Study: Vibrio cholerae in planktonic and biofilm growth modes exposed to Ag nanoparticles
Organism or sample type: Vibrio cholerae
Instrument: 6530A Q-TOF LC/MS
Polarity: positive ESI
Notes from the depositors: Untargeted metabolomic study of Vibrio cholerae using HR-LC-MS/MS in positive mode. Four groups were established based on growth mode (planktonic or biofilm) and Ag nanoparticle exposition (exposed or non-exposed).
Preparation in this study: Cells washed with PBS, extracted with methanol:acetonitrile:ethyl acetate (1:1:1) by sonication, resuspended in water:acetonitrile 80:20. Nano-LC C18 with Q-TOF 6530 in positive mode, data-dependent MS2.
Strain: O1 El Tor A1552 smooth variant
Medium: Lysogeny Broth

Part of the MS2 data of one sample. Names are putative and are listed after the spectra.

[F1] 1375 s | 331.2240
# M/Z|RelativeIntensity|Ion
68.0530|342|
76.0387|9999|C2H6NO2+
83.0837|430|
87.0555|1025|C3H7N2O+
97.1056|295|
98.0560|488|
98.0961|177|
107.0841|983|
115.0497|465|C4H7N2O2+
121.0965|235|
129.0878|1422|
133.0609|4687|C4H9N2O3+ (loss of C12H22O2)
163.1492|195|
181.1567|1329|
194.0971|269|
203.1073|614|C13H15O2+ (loss of C3H16N2O3)
[F2] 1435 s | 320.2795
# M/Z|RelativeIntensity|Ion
58.0656|806|C3H8N+
83.0873|459|
88.0763|6616|C4H10NO+
118.0820|795|
125.1007|395|
132.1023|490|C6H14NO2+ (loss of C11H24O2)
272.2559|1728|
320.2801|9999|C17H38NO4+ precursor
[F3] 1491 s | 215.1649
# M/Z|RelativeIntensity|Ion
57.0701|4724|C4H9+ (loss of C8H14O3)
69.0692|961|C5H9+ (loss of C7H14O3)
71.0501|3432|C4H7O+ (loss of C8H16O2)
79.0564|2553|
81.0675|1297|
83.0878|2385|
95.0815|3842|
127.1061|545|
155.0882|1445|
169.1598|9999|C11H21O+ (loss of CH2O2)
[F4] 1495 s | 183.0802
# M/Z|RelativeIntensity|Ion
51.0220|1772|C4H3+ (loss of C9H8O)
67.0557|2037|
77.0369|2269|
105.0327|9999|C7H5O+ (loss of C6H6)
106.0352|379|
[F5] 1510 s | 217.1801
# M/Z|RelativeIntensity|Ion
55.0540|773|C4H7+ (loss of C8H18O3)
57.0673|354|
69.0695|9999|C5H9+ (loss of C7H16O3)
71.0830|1786|
83.0855|757|C6H11+ (loss of C6H14O3)
89.0573|194|
111.1161|7914|C8H15+ (loss of C4H10O3)
[F6] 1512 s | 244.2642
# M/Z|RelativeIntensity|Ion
57.0696|5561|C4H9+ (loss of C11H25NO)
62.0607|5790|C2H8NO+ (loss of C13H26)
71.0838|3811|
79.0536|516|
85.0995|2303|
100.1158|294|
123.0800|336|
181.1493|425|
208.1697|1218|
226.1797|758|
244.2651|9999|C15H34NO+ precursor
[F7] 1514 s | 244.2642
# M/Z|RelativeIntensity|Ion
57.0695|4887|C4H9+ (loss of C11H25NO)
62.0594|2215|C2H8NO+ (loss of C13H26)
71.0858|2475|C5H11+ (loss of C10H23NO)
85.1030|1573|
114.0875|244|
135.1149|278|
139.1551|1057|
208.1678|251|
244.2630|9999|C15H34NO+ precursor
[F8] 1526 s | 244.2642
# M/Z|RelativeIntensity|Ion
57.0705|4260|C4H9+ (loss of C11H25NO)
62.0603|9999|C2H8NO+ (loss of C13H26)
71.0860|3069|C5H11+ (loss of C10H23NO)
85.0991|1321|
95.0883|380|
103.8773|322|
225.0688|317|
226.1846|239|
244.2625|9247|C15H34NO+ precursor
[F9] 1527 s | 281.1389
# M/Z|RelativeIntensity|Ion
57.0348|2551|C3H5O+
61.0269|3252|
69.0332|5107|C4H5O+
71.0455|1577|
73.0304|1725|
81.0350|1528|
83.0480|798|C5H7O+ (loss of C10H14O4)
85.0306|2700|
91.0566|890|
99.0491|422|
105.0705|440|C8H9+ (loss of C7H12O5)
107.0858|9999|C8H11+ (loss of C7H10O5)
111.0399|1343|
129.0477|2054|
135.0795|9447|C9H11O+ (loss of C6H10O4)
[F10] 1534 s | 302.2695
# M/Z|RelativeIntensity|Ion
56.0466|784|
57.0700|9999|C4H9+
70.0611|2152|
71.0843|7167|C5H11+
73.0315|540|
74.0582|1639|
81.0686|2151|C6H9+
85.1003|3938|C6H13+
88.0754|4904|C4H10NO+
89.0952|466|C5H13O+
96.0885|1210|
102.0542|3723|C4H8NO2+
106.0861|9145|C4H12NO2+ (loss of C13H24O)
122.0778|627|
241.2124|2578|
[F11] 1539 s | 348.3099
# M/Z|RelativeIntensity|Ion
57.0683|1694|
58.0636|2790|
74.0591|559|C3H8NO+
86.0596|407|C4H8NO+
88.0748|2842|C4H10NO+
104.0682|1058|
132.1006|2019|C6H14NO2+
164.0826|310|
166.1082|891|C6H16NO4+ (loss of C13H26)
256.2654|9999|C16H34NO+ (loss of C3H8O3)
300.2884|3552|C18H38NO2+ (loss of CH4O2)
348.3091|9970|C19H42NO4+ precursor
[F12] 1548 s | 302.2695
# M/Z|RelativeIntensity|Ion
57.0699|6215|C4H9+
70.0644|2196|C4H8N+
71.0836|2522|
85.0980|2486|
88.0751|9999|C4H10NO+
93.0779|411|
102.0562|1550|C4H8NO2+
104.0773|367|
106.0863|6430|C4H12NO2+ (loss of C13H24O)
107.0916|289|
116.0709|558|C5H10NO2+ (loss of C12H26O)
241.2124|2326|

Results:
F1 (331.2240): Likely formula C16H30N2O5 ([M+H]+, ion C16H31N2O5+).
Structure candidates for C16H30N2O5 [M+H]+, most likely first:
  CCCCCCCCCC(O)CC(=O)NCC(=O)NCC(=O)O (in silico), p=0.20
  not listed, p=0.80
F2 (320.2795): The ion is C17H38NO4+.
Structure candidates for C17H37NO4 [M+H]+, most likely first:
  [O-][N+](CCO)(CCO)CCCCCCCCCCCCCO (in silico), p=0.06
  CCCCCCCCCCCC(O)C[N+]([O-])(CCO)CCO (in silico), p=0.05
  CCCCCCCCCCC(O)CC[N+]([O-])(CCO)CCO (in silico), p=0.03
  not listed, p=0.86
F3 (215.1649): The ion is C12H23O3+.
Structure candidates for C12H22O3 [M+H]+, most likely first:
  2-oxododecanoic acid, CCCCCCCCCCC(=O)C(=O)O, p=0.19
  3-methyl-3-octyloxirane-2-carboxylic acid, CCCCCCCCC1(C)OC1C(=O)O, p=0.08
  not listed, p=0.73
F4 (183.0802): Likely formula C13H10O ([M+H]+, ion C13H11O+).
Structure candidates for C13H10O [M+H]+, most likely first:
  Benzophenone, O=C(c1ccccc1)c1ccccc1, p=0.48
  not listed, p=0.52
F5 (217.1801): Likely formula C12H24O3 ([M+H]+, ion C12H25O3+).
Structure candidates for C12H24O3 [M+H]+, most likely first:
  CC(C)C(=O)OCC(C)(C)C(O)C(C)C, p=0.28
  (1-hydroxy-2,2,4-trimethylpentan-3-yl) 2-methylpropanoate, CC(C)C(=O)OC(C(C)C)C(C)(C)CO, p=0.07
  3-hydroxy-2,4,4-trimethylpentyl 2-methylpropanoate, CC(C)C(=O)OCC(C)C(O)C(C)(C)C, p=0.03
  CC(C)C(=O)OC(C(C)CO)C(C)(C)C, p=0.03
  not listed, p=0.59
F6 (244.2642): The ion is C15H34NO+. May be an in-source fragment.
F7 (244.2642): Likely formula C15H33NO ([M+H]+, ion C15H34NO+).
Structure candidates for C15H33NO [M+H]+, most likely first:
  2-(tridecan-2-ylamino)ethanol, CCCCCCCCCCCC(C)NCCO, p=0.15
  not listed, p=0.85
F8 (244.2642): Likely formula C15H33NO ([M+H]+, ion C15H34NO+).
Structure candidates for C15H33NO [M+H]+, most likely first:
  2-(tridecan-2-ylamino)ethanol, CCCCCCCCCCCC(C)NCCO, p=0.16
  not listed, p=0.84
F9 (281.1389): The ion is C15H21O5+.
Structure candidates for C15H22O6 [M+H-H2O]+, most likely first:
  Cc1ccc(C2OC(CO)C(O)C(C(O)CO)O2)cc1C, p=0.27
  Cc1ccc(C2OCC(O)C(C(O)C(O)CO)O2)cc1C, p=0.09
  Cc1ccc(C2OCC(O)C(C(O)C(O)CO)O2)c(C)c1, p=0.07
  not listed, p=0.57
F10 (302.2695): Likely formula C17H35NO3 ([M+H]+, ion C17H36NO3+).
F11 (348.3099): The ion is C19H42NO4+.
F12 (302.2695): Likely formula C17H35NO3 ([M+H]+, ion C17H36NO3+). Class: Fatty Acyls.
Structure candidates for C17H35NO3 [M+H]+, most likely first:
  N,N-bis(2-hydroxyethyl)tridecanamide, CCCCCCCCCCCCC(=O)N(CCO)CCO, p=0.16
  not listed, p=0.84
